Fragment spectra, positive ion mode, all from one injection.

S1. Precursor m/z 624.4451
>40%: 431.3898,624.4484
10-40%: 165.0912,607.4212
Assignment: Ion C35H62NO8+, likely [M+NH4]+ of C35H58O8; structure open. Likely class: Prenol lipids. RT = 3.0 min.
Peak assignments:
624.4484: C35H62NO8+ (precursor)
607.4212: C35H59O8+ loss of NH3
431.3898: C29H51O2+
165.0912: C10H13O2+
Ranked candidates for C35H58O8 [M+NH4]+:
Cc1c(C)c2c(c(C)c1OC1OC(C(=O)O)C(O)C(O)C1O)CCC(C)(CCCC(C)CCCC(C)CCCC(C)C)O2 (in silico) 0.23
other 0.77

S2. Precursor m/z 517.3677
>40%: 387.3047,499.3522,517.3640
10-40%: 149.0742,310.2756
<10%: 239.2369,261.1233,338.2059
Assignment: Ion C27H53N2O5S+, likely [M+H]+ of C27H52N2O5S; structure open. Likely class: Fatty Acyls. RT = 3.1 min.
Peak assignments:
517.3640: C27H53N2O5S+ (precursor)
387.3047: C21H43N2O2S+
310.2756: C19H36NO2+
239.2369: C16H31O+
149.0742: C5H13N2OS+
Ranked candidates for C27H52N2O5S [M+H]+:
CCCCCCCCCCCCCCCC(=O)SCCNC(=O)CCNC(=O)C(O)C(C)(C)CO (in silico) 0.17
other 0.83

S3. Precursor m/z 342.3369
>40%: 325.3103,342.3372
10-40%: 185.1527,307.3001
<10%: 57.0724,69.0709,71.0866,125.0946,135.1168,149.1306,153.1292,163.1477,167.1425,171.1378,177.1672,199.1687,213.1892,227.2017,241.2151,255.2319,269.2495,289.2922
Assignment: Ion formula C21H44NO2+; adduct and structure open. RT = 4.0 min.
Peak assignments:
342.3372: C21H44NO2+ (precursor)
325.3103: C21H41O2+ loss of NH3
307.3001: C21H39O+ loss of H2O + NH3
269.2495: C17H33O2+ loss of C4H11N
255.2319: C16H31O2+ loss of C5H13N
241.2151: C15H29O2+
227.2017: C14H27O2+
199.1687: C12H23O2+
185.1527: C11H21O2+
171.1378: C10H19O2+
167.1425: C11H19O+
163.1477: C12H19+
135.1168: C10H15+
71.0866: C5H11+
69.0709: C5H9+

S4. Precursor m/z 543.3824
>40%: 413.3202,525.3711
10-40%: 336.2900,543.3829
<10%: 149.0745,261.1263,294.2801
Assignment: Ion C29H55N2O5S+, likely [M+H]+ of C29H54N2O5S; structure open. Likely class: Fatty Acyls. RT = 3.3 min.
Peak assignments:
543.3829: C29H55N2O5S+ (precursor)
525.3711: C29H53N2O4S+ loss of H2O
413.3202: C23H45N2O2S+
336.2900: C21H38NO2+
294.2801: C19H36NO+
149.0745: C5H13N2OS+
Ranked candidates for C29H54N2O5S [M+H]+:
CCCCCCCCC=CCCCCCCCC(=O)SCCNC(=O)CCNC(=O)C(O)C(C)(C)CO (in silico) 0.17
other 0.83

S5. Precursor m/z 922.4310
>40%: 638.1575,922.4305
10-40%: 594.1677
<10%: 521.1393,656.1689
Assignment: Not annotated. RT = 3.1 min

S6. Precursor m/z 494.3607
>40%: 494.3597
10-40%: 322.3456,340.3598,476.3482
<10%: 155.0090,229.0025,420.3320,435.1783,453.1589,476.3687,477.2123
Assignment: Lipid LPE O-20:1 (C25H52NO6P, [M+H]+); chains and positions are not fixed. RT = 3.9 min.
Peak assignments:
494.3597: C25H53NO6P+ (precursor)
476.3482: C25H51NO5P+ loss of H2O
340.3598: C22H46NO+
322.3456: C22H44N+

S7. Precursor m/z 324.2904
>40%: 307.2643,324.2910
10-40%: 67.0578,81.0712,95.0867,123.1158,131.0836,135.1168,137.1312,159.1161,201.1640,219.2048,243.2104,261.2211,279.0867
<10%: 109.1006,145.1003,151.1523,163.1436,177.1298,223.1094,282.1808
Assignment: Ion formula C20H38NO2+; adduct and structure open. RT = 4.0 min.
Peak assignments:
324.2910: C20H38NO2+ (precursor)
307.2643: C20H35O2+ loss of NH3
261.2211: C18H29O+ loss of C2H9NO
243.2104: C18H27+ loss of C2H11NO2
159.1161: C12H15+
145.1003: C11H13+
135.1168: C10H15+
123.1158: C9H15+
109.1006: C8H13+
95.0867: C7H11+

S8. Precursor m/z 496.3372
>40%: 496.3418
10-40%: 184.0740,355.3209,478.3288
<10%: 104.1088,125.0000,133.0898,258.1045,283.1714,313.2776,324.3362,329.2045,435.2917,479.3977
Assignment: Ion formula C24H51NO7P+; adduct and structure open. Likely class: Glycerophospholipids. RT = 2.9 min.
Peak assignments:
496.3418: C24H51NO7P+ (precursor)
478.3288: C24H49NO6P+ loss of H2O
355.3209: C22H43O3+
184.0740: C5H15NO4P+
125.0000: C2H6O4P+

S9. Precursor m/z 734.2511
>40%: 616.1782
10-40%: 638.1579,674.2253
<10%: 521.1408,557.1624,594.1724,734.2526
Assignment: No confident match or formula. RT = 3.7 min

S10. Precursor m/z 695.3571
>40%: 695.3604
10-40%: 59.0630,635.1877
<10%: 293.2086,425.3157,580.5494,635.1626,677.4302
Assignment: Unassigned. RT = 3.5 min

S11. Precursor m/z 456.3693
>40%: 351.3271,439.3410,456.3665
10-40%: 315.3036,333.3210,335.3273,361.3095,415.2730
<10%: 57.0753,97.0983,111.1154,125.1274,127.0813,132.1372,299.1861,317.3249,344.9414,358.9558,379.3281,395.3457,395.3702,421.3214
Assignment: No confident match or formula. RT = 4.0 min

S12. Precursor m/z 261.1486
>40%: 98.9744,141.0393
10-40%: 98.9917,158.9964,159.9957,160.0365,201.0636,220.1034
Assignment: Unknown. RT = 3.6 min

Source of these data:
Run type: pooled QC
Method: positive mode
Dataset: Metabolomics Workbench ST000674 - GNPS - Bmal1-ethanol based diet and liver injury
Tags: Metabolomics Workbench, ST000674, MS analysis
